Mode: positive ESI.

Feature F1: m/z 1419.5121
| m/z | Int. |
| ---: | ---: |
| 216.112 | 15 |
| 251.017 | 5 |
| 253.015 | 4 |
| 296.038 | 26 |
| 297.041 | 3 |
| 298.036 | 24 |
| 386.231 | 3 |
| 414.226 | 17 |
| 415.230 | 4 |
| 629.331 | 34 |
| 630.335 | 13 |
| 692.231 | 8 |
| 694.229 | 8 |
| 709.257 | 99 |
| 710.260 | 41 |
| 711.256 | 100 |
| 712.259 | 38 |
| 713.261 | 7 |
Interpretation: Unknown. It comes off at 535 s.

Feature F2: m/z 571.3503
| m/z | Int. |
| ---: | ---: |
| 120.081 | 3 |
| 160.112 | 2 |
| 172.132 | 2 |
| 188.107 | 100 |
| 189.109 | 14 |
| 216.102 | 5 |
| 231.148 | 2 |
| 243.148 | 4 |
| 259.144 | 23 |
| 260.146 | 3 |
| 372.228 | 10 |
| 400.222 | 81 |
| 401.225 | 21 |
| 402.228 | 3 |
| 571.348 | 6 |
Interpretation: No confident match or formula. It comes off at 497 s.

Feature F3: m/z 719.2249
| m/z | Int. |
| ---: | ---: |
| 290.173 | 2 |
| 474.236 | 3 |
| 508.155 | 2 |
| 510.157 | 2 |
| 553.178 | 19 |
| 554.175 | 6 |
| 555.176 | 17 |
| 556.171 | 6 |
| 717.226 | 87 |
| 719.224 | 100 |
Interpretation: Unassigned. It comes off at 505 s.

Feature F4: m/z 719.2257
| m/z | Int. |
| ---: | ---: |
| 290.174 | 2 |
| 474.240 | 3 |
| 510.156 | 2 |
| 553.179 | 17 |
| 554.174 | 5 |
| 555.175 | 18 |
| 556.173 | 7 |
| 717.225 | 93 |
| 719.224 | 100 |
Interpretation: Unknown. It comes off at 502 s.

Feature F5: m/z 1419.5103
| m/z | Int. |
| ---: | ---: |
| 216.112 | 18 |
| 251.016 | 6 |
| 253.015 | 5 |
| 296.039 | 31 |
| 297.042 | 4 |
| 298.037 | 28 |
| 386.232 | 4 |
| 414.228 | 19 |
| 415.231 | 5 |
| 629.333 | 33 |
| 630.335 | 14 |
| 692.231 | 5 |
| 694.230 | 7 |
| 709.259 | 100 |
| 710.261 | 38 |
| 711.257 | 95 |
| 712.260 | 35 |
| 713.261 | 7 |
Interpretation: Not annotated. It comes off at 543 s.

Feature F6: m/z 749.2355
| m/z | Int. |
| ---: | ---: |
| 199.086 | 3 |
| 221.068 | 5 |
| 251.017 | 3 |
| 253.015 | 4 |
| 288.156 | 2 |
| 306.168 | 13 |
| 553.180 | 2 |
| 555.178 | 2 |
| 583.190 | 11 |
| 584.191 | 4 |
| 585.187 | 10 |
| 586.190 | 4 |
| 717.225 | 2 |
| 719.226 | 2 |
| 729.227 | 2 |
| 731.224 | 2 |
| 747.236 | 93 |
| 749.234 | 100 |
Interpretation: No confident match or formula. It comes off at 492 s.

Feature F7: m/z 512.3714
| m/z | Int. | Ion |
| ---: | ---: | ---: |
| 71.073 | 2 |  |
| 83.086 | 1 |  |
| 86.097 | 17 | C5H12N+ |
| 98.984 | 1 |  |
| 104.107 | 93 | C5H14NO+ |
| 105.110 | 4 |  |
| 125.000 | 22 | C2H6O4P+ |
| 166.063 | 5 | C5H13NO3P+ |
| 181.026 | 3 |  |
| 184.073 | 54 |  |
| 185.076 | 3 |  |
| 512.371 | 100 | precursor |
Interpretation: Ion formula C25H55NO7P+; adduct and structure open. Class: Glycerophospholipids. It comes off at 570 s.

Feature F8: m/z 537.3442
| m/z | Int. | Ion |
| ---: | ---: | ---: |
| 182.095 | 3 |  |
| 211.122 | 38 | C14H15N2+ |
| 212.125 | 6 |  |
| 225.138 | 6 | C15H17N2+ |
| 226.144 | 3 |  |
| 227.154 | 19 | C15H19N2+ |
| 228.157 | 3 |  |
| 229.134 | 3 |  |
| 338.222 | 92 | C21H28N3O+ |
| 339.226 | 21 |  |
| 340.228 | 3 |  |
| 537.343 | 100 | precursor |
Interpretation: Ion formula C31H45N4O4+; adduct and structure open. It comes off at 417 s.

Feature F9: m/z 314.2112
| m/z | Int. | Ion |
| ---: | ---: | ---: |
| 120.081 | 4 | C8H10N+ |
| 179.094 | 15 | C10H13NO2+• |
| 192.101 | 4 | C11H14NO2+ |
| 204.102 | 4 | C12H14NO2+ |
| 206.117 | 3 | C12H16NO2+ |
| 218.117 | 11 | C13H16NO2+ |
| 244.134 | 3 |  |
| 314.211 | 100 | precursor |
Interpretation: Ion formula C20H28NO2+; adduct and structure open. It comes off at 438 s.

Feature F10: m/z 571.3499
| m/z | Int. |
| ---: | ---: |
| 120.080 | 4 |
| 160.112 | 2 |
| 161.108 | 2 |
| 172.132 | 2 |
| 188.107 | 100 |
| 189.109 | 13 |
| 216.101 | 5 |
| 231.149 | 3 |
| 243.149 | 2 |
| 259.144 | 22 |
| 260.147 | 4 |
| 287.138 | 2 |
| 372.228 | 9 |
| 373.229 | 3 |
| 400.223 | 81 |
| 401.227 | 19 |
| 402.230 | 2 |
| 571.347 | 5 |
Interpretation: No annotation. It comes off at 495 s.

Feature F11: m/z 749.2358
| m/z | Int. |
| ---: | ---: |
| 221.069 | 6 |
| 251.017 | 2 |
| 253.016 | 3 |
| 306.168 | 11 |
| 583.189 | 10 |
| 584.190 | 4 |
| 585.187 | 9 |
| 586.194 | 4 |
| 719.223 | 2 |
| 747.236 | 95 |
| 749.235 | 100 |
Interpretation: Unassigned. It comes off at 495 s.

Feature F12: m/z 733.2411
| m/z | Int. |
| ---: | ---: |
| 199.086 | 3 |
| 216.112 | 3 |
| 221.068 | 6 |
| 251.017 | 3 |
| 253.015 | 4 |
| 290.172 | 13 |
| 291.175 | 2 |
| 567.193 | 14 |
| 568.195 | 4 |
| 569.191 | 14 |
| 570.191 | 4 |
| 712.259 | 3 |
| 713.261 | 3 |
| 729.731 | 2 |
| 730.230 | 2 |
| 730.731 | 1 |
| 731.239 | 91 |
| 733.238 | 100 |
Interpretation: No annotation. It comes off at 534 s.

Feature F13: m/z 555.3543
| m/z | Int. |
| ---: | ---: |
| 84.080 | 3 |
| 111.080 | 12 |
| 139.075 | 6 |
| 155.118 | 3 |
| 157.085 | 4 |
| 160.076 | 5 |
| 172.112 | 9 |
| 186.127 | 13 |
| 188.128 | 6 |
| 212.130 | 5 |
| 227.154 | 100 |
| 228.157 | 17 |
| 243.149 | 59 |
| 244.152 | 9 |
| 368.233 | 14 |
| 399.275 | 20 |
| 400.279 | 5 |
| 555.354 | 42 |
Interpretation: Unknown. It comes off at 434 s.

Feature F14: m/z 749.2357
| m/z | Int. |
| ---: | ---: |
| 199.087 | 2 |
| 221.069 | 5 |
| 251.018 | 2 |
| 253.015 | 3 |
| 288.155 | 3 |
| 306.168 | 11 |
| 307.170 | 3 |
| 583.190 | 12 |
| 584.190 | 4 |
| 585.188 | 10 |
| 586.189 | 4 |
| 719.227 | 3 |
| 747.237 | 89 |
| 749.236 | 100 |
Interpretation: Not annotated. It comes off at 494 s.

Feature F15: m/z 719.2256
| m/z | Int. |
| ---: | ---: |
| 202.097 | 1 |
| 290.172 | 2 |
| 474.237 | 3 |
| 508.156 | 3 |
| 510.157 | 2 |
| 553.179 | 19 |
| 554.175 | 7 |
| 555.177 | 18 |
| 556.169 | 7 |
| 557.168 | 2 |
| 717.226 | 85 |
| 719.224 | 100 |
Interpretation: Unknown. It comes off at 504 s.

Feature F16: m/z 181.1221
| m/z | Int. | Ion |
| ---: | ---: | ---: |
| 79.054 | 7 | C6H7+ |
| 91.055 | 12 | C7H7+ |
| 93.070 | 15 | C7H9+ |
| 95.085 | 5 | C7H11+ |
| 105.070 | 7 | C8H9+ |
| 107.085 | 17 | C8H11+ |
| 121.101 | 10 | C9H13+ |
| 135.117 | 15 | C10H15+ |
| 145.101 | 5 | C11H13+ |
| 163.112 | 9 | C11H15O+ |
| 181.122 | 100 | precursor |
Interpretation: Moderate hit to Dihydroactinidiolide, CC1(C)CCCC2(C)OC(=O)C=C12; C11H16O2 as [M+H]+. The formula is firmer than the structure. (Organoheterocyclic compounds > Benzofurans). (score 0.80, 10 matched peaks). It comes off at 420 s.

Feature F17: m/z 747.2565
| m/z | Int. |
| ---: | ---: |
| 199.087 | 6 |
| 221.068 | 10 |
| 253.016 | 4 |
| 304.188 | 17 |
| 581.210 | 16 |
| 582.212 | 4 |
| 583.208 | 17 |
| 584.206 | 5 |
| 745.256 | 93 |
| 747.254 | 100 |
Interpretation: Not annotated. It comes off at 560 s.

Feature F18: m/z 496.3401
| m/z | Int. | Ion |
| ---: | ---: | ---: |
| 86.096 | 7 | C5H12N+ |
| 104.107 | 15 | C5H14NO+ |
| 125.000 | 10 | C2H6O4P+ |
| 184.073 | 100 |  |
| 185.076 | 6 |  |
| 325.272 | 8 | C20H37O3+ |
| 496.339 | 40 | precursor |
Interpretation: Lipid: LPC 16:0 (C24H50NO7P, [M+H]+). It comes off at 575 s.

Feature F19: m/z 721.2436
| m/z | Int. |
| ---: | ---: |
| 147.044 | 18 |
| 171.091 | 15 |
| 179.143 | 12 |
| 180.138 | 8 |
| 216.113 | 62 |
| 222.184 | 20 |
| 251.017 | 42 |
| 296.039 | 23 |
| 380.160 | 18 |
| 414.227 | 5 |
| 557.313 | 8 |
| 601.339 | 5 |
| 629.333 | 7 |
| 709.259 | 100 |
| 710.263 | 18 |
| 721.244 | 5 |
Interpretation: Unknown. It comes off at 538 s.

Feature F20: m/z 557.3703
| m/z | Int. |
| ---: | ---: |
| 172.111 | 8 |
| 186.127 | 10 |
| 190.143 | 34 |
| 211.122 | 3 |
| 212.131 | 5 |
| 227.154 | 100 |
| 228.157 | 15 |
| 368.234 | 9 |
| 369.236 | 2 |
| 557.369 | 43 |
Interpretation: No confident match or formula. It comes off at 408 s.

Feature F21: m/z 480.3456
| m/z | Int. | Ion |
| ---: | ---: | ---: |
| 86.097 | 13 | C5H12N+ |
| 104.107 | 74 | C5H14NO+ |
| 105.110 | 4 |  |
| 125.000 | 18 | C2H6O4P+ |
| 166.062 | 6 | C5H13NO3P+ |
| 184.073 | 38 |  |
| 480.345 | 100 | precursor |
Interpretation: Ion formula C24H51NO6P+; adduct and structure open. Class: Glycerophospholipids. It comes off at 570 s.

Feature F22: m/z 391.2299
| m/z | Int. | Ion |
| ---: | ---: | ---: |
| 177.088 | 100 | C7H9N6+ |
| 178.090 | 8 |  |
| 207.098 | 42 | C8H11N6O+ |
| 208.101 | 3 |  |
| 253.140 | 3 |  |
| 283.151 | 71 | C13H21N3O4+• |
| 284.154 | 8 |  |
| 285.155 | 1 |  |
| 329.193 | 1 | C13H25N6O4+ |
| 359.203 | 12 | C14H27N6O5+ |
| 360.206 | 2 |  |
Interpretation: [M+H]+ of Hexa(methoxymethyl)melamine (C15H30N6O6); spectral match. COCN(COC)c1nc(N(COC)COC)nc(N(COC)COC)n1. (Organonitrogen compounds). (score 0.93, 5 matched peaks). It comes off at 395 s.

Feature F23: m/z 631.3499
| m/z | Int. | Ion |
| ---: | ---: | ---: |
| 112.076 | 6 | C6H10NO+ |
| 130.064 | 7 | C9H8N+ |
| 132.081 | 25 | C9H10N+ |
| 140.107 | 6 | C8H14NO+ |
| 147.044 | 27 | C9H7O2+ |
| 165.054 | 9 | C9H9O3+ |
| 173.107 | 100 | C11H13N2+ |
| 174.110 | 13 |  |
| 179.143 | 19 | C12H19O+ |
| 180.139 | 16 |  |
| 187.087 | 18 | C11H11N2O+ |
| 218.129 | 64 | C12H16N3O+ |
| 219.132 | 7 |  |
| 222.186 | 22 |  |
| 236.107 | 10 | C16H14NO+ |
| 414.229 | 10 | C27H30N2O2+• |
| 614.323 | 13 | C36H44N3O6+ |
| 631.350 | 92 | precursor |
Interpretation: Likely formula C36H46N4O6 ([M+H]+, ion C36H47N4O6+). It comes off at 521 s.
Candidates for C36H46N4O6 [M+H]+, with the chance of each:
CC1=CC(C)CC(C)OC(=O)CC(c2ccc(O)cc2)N=C(O)C(Cc2c[nH]c3ccccc23)N(C)C(=O)C(C)N=C(O)C(C)C1 0.18
Chrondamide 12D, CCC1OC(=O)CC(c2ccc(O)cc2)NC(=O)C(Cc2c[nH]c3ccccc23)N(C)C(=O)C(C)NC(=O)C(C)CC(C)=CC1C 0.03
other 0.79

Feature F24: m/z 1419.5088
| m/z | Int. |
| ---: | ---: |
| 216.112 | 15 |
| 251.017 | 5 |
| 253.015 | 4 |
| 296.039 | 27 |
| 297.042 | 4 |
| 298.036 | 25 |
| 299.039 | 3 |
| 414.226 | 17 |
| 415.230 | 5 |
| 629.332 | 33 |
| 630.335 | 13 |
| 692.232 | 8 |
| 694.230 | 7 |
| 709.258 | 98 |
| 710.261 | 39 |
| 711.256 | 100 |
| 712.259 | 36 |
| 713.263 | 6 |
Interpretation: Not annotated. It comes off at 536 s.

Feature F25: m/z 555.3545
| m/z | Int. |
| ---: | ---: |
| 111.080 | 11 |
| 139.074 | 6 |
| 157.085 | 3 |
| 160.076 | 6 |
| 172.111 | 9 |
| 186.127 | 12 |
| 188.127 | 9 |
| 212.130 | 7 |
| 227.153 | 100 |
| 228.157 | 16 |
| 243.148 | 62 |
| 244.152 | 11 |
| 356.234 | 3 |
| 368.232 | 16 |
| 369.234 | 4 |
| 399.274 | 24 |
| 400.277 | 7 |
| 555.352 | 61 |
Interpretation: Unassigned. It comes off at 432 s.

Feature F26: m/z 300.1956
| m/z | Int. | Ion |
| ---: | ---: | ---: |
| 165.078 | 23 | C9H11NO2+• |
| 178.086 | 6 | C10H12NO2+ |
| 190.086 | 9 | C11H12NO2+ |
| 204.102 | 8 | C12H14NO2+ |
| 216.101 | 5 | C13H14NO2+ |
| 300.195 | 100 | precursor |
Interpretation: Ion formula C19H26NO2+; adduct and structure open. It comes off at 427 s.

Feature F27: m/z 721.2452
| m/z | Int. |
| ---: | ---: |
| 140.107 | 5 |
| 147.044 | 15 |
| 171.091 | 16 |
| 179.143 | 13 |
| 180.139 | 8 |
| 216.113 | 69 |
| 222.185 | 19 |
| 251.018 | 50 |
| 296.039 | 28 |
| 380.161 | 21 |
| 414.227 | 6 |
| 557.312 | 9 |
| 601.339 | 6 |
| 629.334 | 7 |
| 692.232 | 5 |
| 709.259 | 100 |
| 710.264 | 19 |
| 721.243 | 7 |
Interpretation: Not annotated. It comes off at 540 s.

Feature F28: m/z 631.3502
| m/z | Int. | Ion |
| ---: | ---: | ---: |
| 130.065 | 9 | C9H8N+ |
| 132.081 | 21 | C9H10N+ |
| 140.107 | 8 | C8H14NO+ |
| 147.044 | 28 | C9H7O2+ |
| 165.055 | 8 | C9H9O3+ |
| 173.107 | 100 | C11H13N2+ |
| 174.110 | 14 |  |
| 179.143 | 21 | C12H19O+ |
| 180.139 | 15 |  |
| 187.086 | 16 | C11H11N2O+ |
| 218.129 | 68 | C12H16N3O+ |
| 219.131 | 6 |  |
| 222.185 | 25 | C14H24NO+ |
| 236.107 | 11 | C16H14NO+ |
| 250.179 | 8 | C15H24NO2+ |
| 414.228 | 10 |  |
| 614.323 | 14 | C36H44N3O6+ |
| 631.349 | 87 | precursor |
Interpretation: Likely formula C36H46N4O6 ([M+H]+, ion C36H47N4O6+). It comes off at 519 s.
Candidates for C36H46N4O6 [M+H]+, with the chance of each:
CC1=CC(C)CC(C)OC(=O)CC(c2ccc(O)cc2)N=C(O)C(Cc2c[nH]c3ccccc23)N(C)C(=O)C(C)N=C(O)C(C)C1 0.18
Chrondamide 12D, CCC1OC(=O)CC(c2ccc(O)cc2)NC(=O)C(Cc2c[nH]c3ccccc23)N(C)C(=O)C(C)NC(=O)C(C)CC(C)=CC1C 0.03
other 0.79

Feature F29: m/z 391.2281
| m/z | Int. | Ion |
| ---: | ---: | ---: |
| 177.088 | 100 | C7H9N6+ |
| 178.090 | 8 |  |
| 207.098 | 45 | C8H11N6O+ |
| 208.101 | 3 |  |
| 253.139 | 3 | C9H21N2O6+ |
| 283.151 | 75 | C13H21N3O4+• |
| 284.154 | 10 |  |
| 359.204 | 12 | C14H27N6O5+ |
| 360.207 | 2 |  |
Interpretation: Neutral formula C15H30N6O6 ([M+H]+); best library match Hexa(methoxymethyl)melamine, SMILES C(OC)N(COC)c1nc(N(COC)COC)nc(N(COC)COC)n1. Compound class: Organonitrogen compounds. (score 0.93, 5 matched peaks). It comes off at 393 s.

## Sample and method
Organism or sample type: Dictyonella (sponge)
Setting: Solomon Islands
Material: frozen sponge tissue
Extract: dichloromethane-methanol (1:1)
Method: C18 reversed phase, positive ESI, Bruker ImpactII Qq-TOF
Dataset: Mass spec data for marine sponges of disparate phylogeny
Keywords: Marine sponge, Natural products
